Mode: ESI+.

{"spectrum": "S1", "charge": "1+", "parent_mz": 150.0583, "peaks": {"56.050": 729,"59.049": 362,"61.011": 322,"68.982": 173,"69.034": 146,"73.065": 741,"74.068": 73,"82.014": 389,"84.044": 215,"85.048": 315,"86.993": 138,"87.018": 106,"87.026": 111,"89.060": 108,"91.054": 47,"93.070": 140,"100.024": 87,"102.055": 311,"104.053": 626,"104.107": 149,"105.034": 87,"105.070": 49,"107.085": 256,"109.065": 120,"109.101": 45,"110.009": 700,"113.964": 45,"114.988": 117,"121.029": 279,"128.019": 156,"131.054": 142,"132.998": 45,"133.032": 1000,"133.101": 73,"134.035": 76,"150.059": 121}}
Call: Likely formula C5H11NO2S ([M+H]+, ion C5H12NO2S+). tR 92 s.
Candidates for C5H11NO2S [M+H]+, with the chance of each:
0.26 Methionine, CSCCC(N)C(=O)O
0.74 none of these
Fragment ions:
m/z 56.050 C3H6N+
m/z 59.049 C3H7O+
m/z 61.011 C2H5S+
m/z 69.034 C4H5O+
m/z 73.065 C4H9O+
m/z 84.044 C4H6NO+
m/z 87.026 C4H7S+
m/z 89.060 C4H9O2+
m/z 102.055 C4H8NO2+
m/z 104.053 C4H10NS+
m/z 133.032 C5H9O2S+
m/z 150.059 precursor

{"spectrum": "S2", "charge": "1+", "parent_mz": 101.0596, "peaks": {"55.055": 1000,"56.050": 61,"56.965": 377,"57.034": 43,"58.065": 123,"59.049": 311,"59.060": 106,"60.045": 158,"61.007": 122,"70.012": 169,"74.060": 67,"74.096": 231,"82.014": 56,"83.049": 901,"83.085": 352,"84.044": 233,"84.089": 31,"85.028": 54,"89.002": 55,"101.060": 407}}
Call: Likely formula C5H8O2 ([M+H]+, ion C5H9O2+). tR 93 s.
Candidates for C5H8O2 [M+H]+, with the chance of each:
0.25 Acetylacetone, CC(=O)CC(C)=O
0.11 4-Oxopentanal, CC(=O)CCC=O
0.07 Glutaraldehyde, O=CCCCC=O
0.06 5-valerolactone, O=C1CCCCO1
0.51 none of these
Fragment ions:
m/z 55.055 C4H7+
m/z 57.034 C3H5O+
m/z 59.049 C3H7O+
m/z 83.049 C5H7O+
m/z 85.028 C4H5O2+
m/z 101.060 precursor

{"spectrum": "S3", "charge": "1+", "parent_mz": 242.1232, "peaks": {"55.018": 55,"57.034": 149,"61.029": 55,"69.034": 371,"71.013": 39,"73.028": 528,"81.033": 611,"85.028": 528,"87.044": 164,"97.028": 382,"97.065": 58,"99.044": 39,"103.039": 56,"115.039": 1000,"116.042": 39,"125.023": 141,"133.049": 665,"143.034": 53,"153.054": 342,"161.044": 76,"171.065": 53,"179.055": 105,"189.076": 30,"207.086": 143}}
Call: Likely formula C8H16O7 ([M+NH4]+, ion C8H20NO7+). tR 97 s.
Candidates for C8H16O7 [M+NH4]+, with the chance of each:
0.12 ethyl (2R,3S,4R,5R)-2,3,4,5,6-pentahydroxyhexanoate, CCOC(=O)C(O)C(O)C(O)C(O)CO (in silico)
0.88 none of these
Fragment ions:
m/z 55.018 C3H3O+
m/z 57.034 C3H5O+
m/z 61.029 C2H5O2+
m/z 69.034 C4H5O+
m/z 73.028 C3H5O2+
m/z 81.033 C5H5O+
m/z 85.028 C4H5O2+
m/z 87.044 C4H7O2+
m/z 97.028 C5H5O2+
m/z 97.065 C6H9O+
m/z 103.039 C4H7O3+
m/z 115.039 C5H7O3+
m/z 125.023 C6H5O3+
m/z 133.049 C5H9O4+
m/z 143.034 C6H7O4+
m/z 153.054 C8H9O3+
m/z 161.044 C6H9O5+
m/z 171.065 C8H11O4+
m/z 179.055 C6H11O6+
m/z 207.086 C8H15O6+

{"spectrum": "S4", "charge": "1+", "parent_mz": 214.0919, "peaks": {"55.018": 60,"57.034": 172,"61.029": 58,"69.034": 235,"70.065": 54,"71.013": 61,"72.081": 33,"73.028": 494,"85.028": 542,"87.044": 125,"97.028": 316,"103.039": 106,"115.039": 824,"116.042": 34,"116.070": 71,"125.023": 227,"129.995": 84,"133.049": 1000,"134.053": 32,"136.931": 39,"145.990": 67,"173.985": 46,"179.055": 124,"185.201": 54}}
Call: The ion is C6H16NO7+. tR 100 s.
Fragment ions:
m/z 55.018 C3H3O+
m/z 57.034 C3H5O+
m/z 61.029 C2H5O2+
m/z 69.034 C4H5O+
m/z 71.013 C3H3O2+
m/z 73.028 C3H5O2+
m/z 85.028 C4H5O2+
m/z 87.044 C4H7O2+
m/z 97.028 C5H5O2+
m/z 103.039 C4H7O3+
m/z 115.039 C5H7O3+
m/z 125.023 C6H5O3+
m/z 133.049 C5H9O4+
m/z 179.055 C6H11O6+

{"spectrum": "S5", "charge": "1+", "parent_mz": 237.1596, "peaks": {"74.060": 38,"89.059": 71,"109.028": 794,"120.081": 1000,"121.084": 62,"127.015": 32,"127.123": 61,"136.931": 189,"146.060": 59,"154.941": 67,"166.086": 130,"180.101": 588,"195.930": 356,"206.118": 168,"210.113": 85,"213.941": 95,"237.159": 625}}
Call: Likely formula C13H20N2O2 ([M+H]+, ion C13H21N2O2+). tR 104 s.
Fragment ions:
m/z 109.028 C6H5O2+
m/z 120.081 C8H10N+
m/z 127.123 C7H15N2+
m/z 166.086 C9H12NO2+
m/z 180.101 C10H14NO2+
m/z 206.118 C12H16NO2+
m/z 237.159 precursor

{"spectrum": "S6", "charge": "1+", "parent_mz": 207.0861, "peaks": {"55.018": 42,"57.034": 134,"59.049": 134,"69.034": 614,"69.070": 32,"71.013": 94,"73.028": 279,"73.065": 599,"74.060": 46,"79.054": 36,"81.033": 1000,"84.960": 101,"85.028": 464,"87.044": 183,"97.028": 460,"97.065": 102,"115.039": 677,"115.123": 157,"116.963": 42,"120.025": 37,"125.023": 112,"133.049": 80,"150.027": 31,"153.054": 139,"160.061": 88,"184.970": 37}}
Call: The ion is C8H15O6+. tR 105 s.
Fragment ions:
m/z 55.018 C3H3O+
m/z 57.034 C3H5O+
m/z 59.049 C3H7O+
m/z 69.034 C4H5O+
m/z 71.013 C3H3O2+
m/z 73.028 C3H5O2+
m/z 73.065 C4H9O+
m/z 81.033 C5H5O+
m/z 85.028 C4H5O2+
m/z 87.044 C4H7O2+
m/z 97.028 C5H5O2+
m/z 97.065 C6H9O+
m/z 115.039 C5H7O3+
m/z 125.023 C6H5O3+
m/z 133.049 C5H9O4+
m/z 153.054 C8H9O3+

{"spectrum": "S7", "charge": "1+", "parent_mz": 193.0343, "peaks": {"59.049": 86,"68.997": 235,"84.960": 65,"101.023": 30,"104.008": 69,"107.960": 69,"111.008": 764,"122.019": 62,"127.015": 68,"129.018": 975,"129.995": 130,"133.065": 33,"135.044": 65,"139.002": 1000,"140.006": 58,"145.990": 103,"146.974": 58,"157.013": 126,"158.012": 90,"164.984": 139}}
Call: C6H8O7, [M+H]+: Citric acid or an isomer (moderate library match). O=C(O)CC(O)(CC(=O)O)C(=O)O. Belongs to Organic acids and derivatives > Carboxylic acids and derivatives. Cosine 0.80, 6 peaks. tR 105 s.
Fragment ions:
m/z 68.997 C3HO2+
m/z 111.008 C5H3O3+
m/z 129.018 C5H5O4+
m/z 157.013 C6H5O5+

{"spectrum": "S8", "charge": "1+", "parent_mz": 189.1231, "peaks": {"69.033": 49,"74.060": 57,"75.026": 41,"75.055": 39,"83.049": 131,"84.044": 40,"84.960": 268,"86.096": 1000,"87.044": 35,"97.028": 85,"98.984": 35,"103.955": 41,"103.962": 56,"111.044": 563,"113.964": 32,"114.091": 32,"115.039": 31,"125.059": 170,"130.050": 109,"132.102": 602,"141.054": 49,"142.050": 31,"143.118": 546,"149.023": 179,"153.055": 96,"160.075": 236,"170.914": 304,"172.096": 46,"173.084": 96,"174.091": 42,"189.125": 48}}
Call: Likely formula C8H16N2O3 ([M+H]+, ion C8H17N2O3+). Likely class: Carboxylic acids and derivatives. tR 106 s.
Candidates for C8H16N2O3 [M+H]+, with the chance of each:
0.42 Gly-Ile, CCC(C)C(NC(=O)CN)C(=O)O
0.29 Gly-Leu, CC(C)CC(NC(=O)CN)C(=O)O
0.03 H-Gly-NLE-OH, CCCCC(NC(=O)CN)C(=O)O
0.26 none of these
Fragment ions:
m/z 69.033 C4H5O+
m/z 74.060 C3H8NO+
m/z 83.049 C5H7O+
m/z 86.096 C5H12N+
m/z 97.028 C5H5O2+
m/z 111.044 C6H7O2+
m/z 125.059 C7H9O2+
m/z 130.050 C5H8NO3+
m/z 132.102 C6H14NO2+
m/z 143.118 C7H15N2O+
m/z 172.096 C8H14NO3+
m/z 189.125 precursor

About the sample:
Listed for the study as a whole: Bacteria, Fungi
MS platform: Q Exactive Plus
Study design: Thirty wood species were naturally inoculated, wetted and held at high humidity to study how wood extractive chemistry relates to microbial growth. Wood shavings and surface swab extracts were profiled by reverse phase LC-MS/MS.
Extract: ethanol swab extract
Material: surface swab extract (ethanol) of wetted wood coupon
Method: reverse phase LC-MS/MS, Q Exactive Plus
Dataset: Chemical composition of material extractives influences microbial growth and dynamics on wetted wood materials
